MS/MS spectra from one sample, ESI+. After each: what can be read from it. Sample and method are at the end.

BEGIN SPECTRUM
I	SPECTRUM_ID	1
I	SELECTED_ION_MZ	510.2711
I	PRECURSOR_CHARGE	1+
187.1100, 121 [C13H15O+]
201.1260, 48 [C14H17O+]
229.1559, 100 [C16H21O+]
230.1658, 42
267.1751, 141 [C19H23O+]
268.1791, 46
285.1846, 124 [C19H25O2+]
295.1672, 192
313.1796, 225 [C20H25O3+ loss of C6H15NO6]
314.1796, 76 [C12H28NO8+ loss of C14H12O]
331.1880, 108 [C20H27O4+ loss of C6H13NO5]
373.1960, 95 [C22H29O5+ loss of C4H11NO4]
433.2205, 999 [C24H33O7+ loss of C2H7NO2]
433.2746, 89
434.2291, 275
END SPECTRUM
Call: C26H40NO9+; most likely C26H36O9 as [M+NH4]+. No structure assigned. Retention 3.3 min.

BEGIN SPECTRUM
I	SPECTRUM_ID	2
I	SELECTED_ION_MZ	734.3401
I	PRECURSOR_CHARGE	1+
105.0331, 571 [C7H5O+]
109.1007, 115 [C8H13+]
197.1167, 338 [C11H17O3+]
249.1619, 145 [C19H21+]
267.1734, 296 [C19H23O+]
277.1573, 387 [C20H21O+]
295.1680, 999 [C20H23O2+]
296.1710, 238
313.1794, 578 [C20H25O3+]
314.1826, 112
337.1773, 337 [C22H25O3+]
355.1889, 778 [C22H27O4+]
356.1920, 160
373.1996, 393 [C22H29O5+]
397.2003, 168 [C24H29O5+]
415.2106, 430 [C24H31O6+]
416.2140, 122
417.2060, 131 [C27H29O4+]
433.2204, 113 [C24H33O7+]
457.2216, 137
459.2175, 88 [C22H35O10+]
475.2330, 197
476.2320, 95
477.2239, 187 [C29H33O6+]
535.2512, 197 [C28H39O10+ loss of C9H13NO4]
537.2461, 145 [C31H37O8+ loss of C6H15NO6]
597.2653, 178 [C33H41O10+ loss of C4H11NO4]
657.2935, 139 [C35H45O12+ loss of C2H7NO2]
END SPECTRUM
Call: C37H52NO14+; most likely C37H48O14 as [M+NH4]+. No structure assigned. Retention 4.5 min.

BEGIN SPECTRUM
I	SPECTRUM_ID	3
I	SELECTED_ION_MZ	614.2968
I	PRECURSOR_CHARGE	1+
106.0280, 320 [C6H4NO+]
124.0379, 999 [C6H6NO2+]
125.0395, 83
145.1004, 84 [C11H13+]
173.1013, 157
185.1372, 76
213.1267, 76 [C15H17O+]
223.1445, 98
251.1792, 137 [C19H23+]
255.1718, 79 [C18H23O+]
261.1677, 85 [C13H25O5+]
269.1902, 238 [C19H25O+]
279.1709, 339 [C20H23O+]
295.1664, 115 [C20H23O2+]
296.1293, 90 [C18H18NO3+]
297.1825, 486 [C20H25O2+]
298.1858, 175
315.1950, 138 [C20H27O3+]
357.2034, 93 [C22H29O4+]
420.2157, 376 [C26H30NO4+ loss of C7H14O6]
421.2185, 137
438.2257, 244 [C26H32NO5+ loss of C7H12O5]
480.2357, 272 [C28H34NO6+ loss of C5H10O4]
494.2479, 109 [C29H36NO6+ loss of C4H8O4]
554.2710, 279 [C31H40NO8+ loss of C2H4O2]
572.2893, 310 [C31H42NO9+ loss of C2H2O]
573.2831, 128
596.2809, 212 [C33H42NO9+ loss of H2O]
END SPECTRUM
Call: Composition C33H44NO10+; not identified further. Retention 4.6 min.

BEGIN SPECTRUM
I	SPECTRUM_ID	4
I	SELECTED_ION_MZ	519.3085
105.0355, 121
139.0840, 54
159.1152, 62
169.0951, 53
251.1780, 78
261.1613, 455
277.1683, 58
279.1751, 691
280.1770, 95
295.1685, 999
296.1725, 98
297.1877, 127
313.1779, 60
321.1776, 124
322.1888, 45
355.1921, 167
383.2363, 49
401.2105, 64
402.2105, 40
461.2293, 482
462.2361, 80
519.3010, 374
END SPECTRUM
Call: Unassigned. Retention 4.6 min.

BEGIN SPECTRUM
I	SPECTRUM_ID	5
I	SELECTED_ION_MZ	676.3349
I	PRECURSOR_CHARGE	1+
105.0330, 152 [C7H5O+]
121.0648, 53 [C8H9O+]
159.1142, 92
171.1158, 81 [C13H15+]
251.1778, 90 [C19H23+]
261.1635, 999 [C20H21+]
262.1655, 213
279.1735, 673 [C20H23O+]
280.1767, 115
297.1830, 118 [C20H25O2+]
321.1829, 286 [C22H25O2+]
339.1966, 83
383.1989, 64
401.2106, 166
443.2203, 179
444.2195, 48 [C21H34NO9+]
461.2327, 979 [C22H37O10+]
462.2375, 279
521.2497, 47
END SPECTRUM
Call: C35H50NO12+; most likely C35H46O12 as [M+NH4]+. No structure assigned. Retention 4.6 min.

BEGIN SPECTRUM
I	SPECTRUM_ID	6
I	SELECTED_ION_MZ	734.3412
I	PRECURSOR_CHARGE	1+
105.0326, 644 [C7H5O+]
187.1101, 85 [C13H15O+]
249.1618, 124 [C19H21+]
267.1735, 245 [C19H23O+]
277.1566, 585 [C20H21O+]
278.1562, 83
295.1697, 999 [C20H23O2+]
296.1700, 267 [C12H26NO7+]
313.1790, 377 [C20H25O3+]
337.1768, 289 [C22H25O3+]
355.1904, 673 [C22H27O4+]
356.1910, 86
373.2027, 275
397.1987, 304
415.2084, 421 [C24H31O6+]
416.2187, 109 [C27H30NO3+]
457.2193, 125 [C26H33O7+]
459.2115, 109 [C18H35O13+]
475.2337, 324
476.2314, 85
477.2285, 94
517.2465, 106
537.2530, 124
577.2581, 83 [C30H41O11+ loss of C7H11NO3]
579.2587, 83 [C26H43O14+ loss of C11H9N]
597.2672, 84 [C33H41O10+ loss of C4H11NO4]
699.3045, 323 [C37H47O13+ loss of H2O + NH3]
700.3086, 82
END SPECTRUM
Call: Composition C37H52NO14+; not identified further. Retention 5.0 min.

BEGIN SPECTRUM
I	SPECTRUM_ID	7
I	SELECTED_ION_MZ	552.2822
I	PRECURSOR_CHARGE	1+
123.0804, 64 [C8H11O+]
161.0952, 85 [C11H13O+]
171.0812, 55 [C12H11O+]
173.0983, 67
187.1104, 44 [C13H15O+]
189.0917, 46 [C12H13O2+]
199.0722, 55
217.0824, 60
229.1550, 43
239.1387, 74
249.1103, 145 [C14H17O4+]
249.1611, 51 [C19H21+]
253.1613, 49 [C11H25O6+]
267.1750, 246 [C19H23O+]
277.1574, 55 [C20H21O+]
285.1846, 160 [C19H25O2+]
295.1684, 490 [C20H23O2+]
296.1694, 42
313.1754, 257
314.1865, 112
331.1937, 112
355.1900, 163 [C22H27O4+ loss of C6H15NO6]
373.1989, 89 [C22H29O5+ loss of C6H13NO5]
415.2092, 999 [C24H31O6+ loss of C4H11NO4]
416.2111, 269
433.2223, 97 [C24H33O7+ loss of C4H9NO3]
475.2299, 281 [C26H35O8+ loss of C2H7NO2]
476.2380, 114
END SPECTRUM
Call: Composition C28H42NO10+; not identified further. Likely class: Prenol lipids. Retention 5.2 min.

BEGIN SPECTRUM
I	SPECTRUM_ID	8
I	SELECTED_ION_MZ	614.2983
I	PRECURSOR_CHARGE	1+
107.0478, 161 [C7H7O+]
124.0392, 999 [C6H6NO2+]
135.1159, 220 [C10H15+]
173.0952, 114 [C12H13O+]
173.1299, 163
189.1267, 85 [C13H17O+]
209.1331, 138 [C16H17+]
223.1445, 152
237.1607, 87 [C18H21+]
251.1783, 261 [C19H23+]
252.1827, 82
261.1607, 97 [C20H21+]
269.1872, 181 [C19H25O+]
279.1739, 653 [C20H23O+]
280.1743, 185
295.1681, 78 [C20H23O2+]
297.1823, 835 [C20H25O2+]
298.1853, 175
313.1780, 78 [C20H25O3+]
315.1929, 166 [C20H27O3+]
339.1924, 89 [C22H27O3+]
402.2074, 96
413.2325, 225
420.2187, 180
480.2350, 83 [C28H34NO6+ loss of C5H10O4]
536.2640, 263 [C31H38NO7+ loss of C2H6O3]
554.2730, 141 [C31H40NO8+ loss of C2H4O2]
614.2965, 95 [C33H44NO10+ (precursor)]
END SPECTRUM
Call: C33H44NO10+; most likely C33H43NO10 as [M+H]+. No structure assigned. Retention 5.5 min.

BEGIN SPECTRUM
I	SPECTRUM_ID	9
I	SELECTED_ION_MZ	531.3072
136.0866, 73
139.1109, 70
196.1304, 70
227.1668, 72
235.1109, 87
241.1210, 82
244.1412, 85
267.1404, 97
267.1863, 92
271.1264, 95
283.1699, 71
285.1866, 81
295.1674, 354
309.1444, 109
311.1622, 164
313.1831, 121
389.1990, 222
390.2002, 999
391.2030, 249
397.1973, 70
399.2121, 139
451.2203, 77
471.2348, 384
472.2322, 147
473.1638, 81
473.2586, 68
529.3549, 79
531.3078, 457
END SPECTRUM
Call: No annotation. Retention 5.6 min.

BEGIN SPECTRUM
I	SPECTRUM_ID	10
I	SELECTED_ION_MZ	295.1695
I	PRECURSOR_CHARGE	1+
131.0836, 49 [C10H11+ loss of C10H12O2]
143.0851, 75 [C11H11+ loss of C9H12O2]
145.0993, 49 [C11H13+ loss of C9H10O2]
155.0883, 48
159.1168, 96 [C12H15+ loss of C8H8O2]
160.1191, 50
169.0967, 85
171.1115, 56
183.1160, 77 [C14H15+ loss of C6H8O2]
184.1250, 61
188.1186, 159
193.0980, 68
197.0977, 50 [C14H13O+ loss of C6H10O]
197.1296, 80
207.1144, 75 [C16H15+ loss of C4H8O2]
209.1336, 65 [C16H17+ loss of C4H6O2]
210.1015, 48
211.1117, 94 [C15H15O+ loss of C5H8O]
213.1276, 103 [C15H17O+ loss of C5H6O]
221.1304, 89 [C17H17+ loss of C3H6O2]
227.1161, 54
239.1772, 83 [C18H23+ loss of C2O2]
253.1650, 78
262.1363, 66
267.1711, 310 [C19H23O+ loss of CO]
277.1554, 201 [C20H21O+ loss of H2O]
280.1465, 47
295.1666, 999 [C20H23O2+ (precursor)]
END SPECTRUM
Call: Ion formula probably C20H23O2+. Retention 5.6 min.

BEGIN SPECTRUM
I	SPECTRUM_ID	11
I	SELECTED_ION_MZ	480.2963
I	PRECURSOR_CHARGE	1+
107.0491, 110 [C7H7O+]
137.0957, 64 [C9H13O+]
161.0925, 52
163.1475, 43 [C12H19+]
179.1080, 59 [C11H15O2+]
207.1376, 182 [C13H19O2+]
269.1938, 86
287.1985, 111 [C19H27O2+ loss of C7H15NO5]
288.2053, 42
297.1833, 344
298.1869, 68
315.1934, 999 [C20H27O3+ loss of C6H15NO4]
316.1967, 237
333.2016, 42 [C20H29O4+ loss of C6H13NO3]
357.2424, 48 [C23H33O3+ loss of C3H9NO4]
403.2477, 75 [C24H35O5+ loss of C2H7NO2]
463.2660, 224 [C26H39O7+ loss of NH3]
464.2700, 86
END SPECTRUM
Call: C26H42NO7+; most likely C26H38O7 as [M+NH4]+. No structure assigned. Likely class: Prenol lipids. Retention 5.7 min.

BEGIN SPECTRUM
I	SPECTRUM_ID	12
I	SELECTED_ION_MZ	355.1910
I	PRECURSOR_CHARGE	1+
131.0863, 47 [C10H11+]
211.1099, 80 [C15H15O+ loss of C7H12O3]
225.0842, 44
225.1244, 109 [C16H17O+ loss of C6H10O3]
227.1046, 43 [C15H15O2+ loss of C7H12O2]
239.1023, 41
239.1744, 46
240.1116, 42
249.1661, 41 [C19H21+ loss of C3H6O4]
253.1548, 63
267.1743, 280 [C19H23O+ loss of C3H4O3]
277.1609, 244 [C20H21O+ loss of C2H6O3]
295.1680, 999 [C20H23O2+ loss of C2H4O2]
296.1694, 269
END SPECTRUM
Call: Composition C22H27O4+; not identified further. Retention 5.7 min.

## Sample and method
Acquired on: Maxis II q-TOF
Preparation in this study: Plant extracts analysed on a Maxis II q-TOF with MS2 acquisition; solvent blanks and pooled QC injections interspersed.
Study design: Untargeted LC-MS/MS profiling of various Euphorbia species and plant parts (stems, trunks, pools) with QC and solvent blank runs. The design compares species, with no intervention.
Run type: pooled QC
Title: Various plant parts
Tags: Euphorbia, LC-MS
MassIVE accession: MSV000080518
